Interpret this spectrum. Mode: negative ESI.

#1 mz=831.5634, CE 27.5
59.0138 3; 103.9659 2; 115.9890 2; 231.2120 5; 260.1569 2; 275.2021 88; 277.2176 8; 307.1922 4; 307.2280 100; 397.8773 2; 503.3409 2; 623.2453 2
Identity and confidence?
No annotation.

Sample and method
Organism listed for the study: Coptis chinensis
MS platform: Q Exactive
Data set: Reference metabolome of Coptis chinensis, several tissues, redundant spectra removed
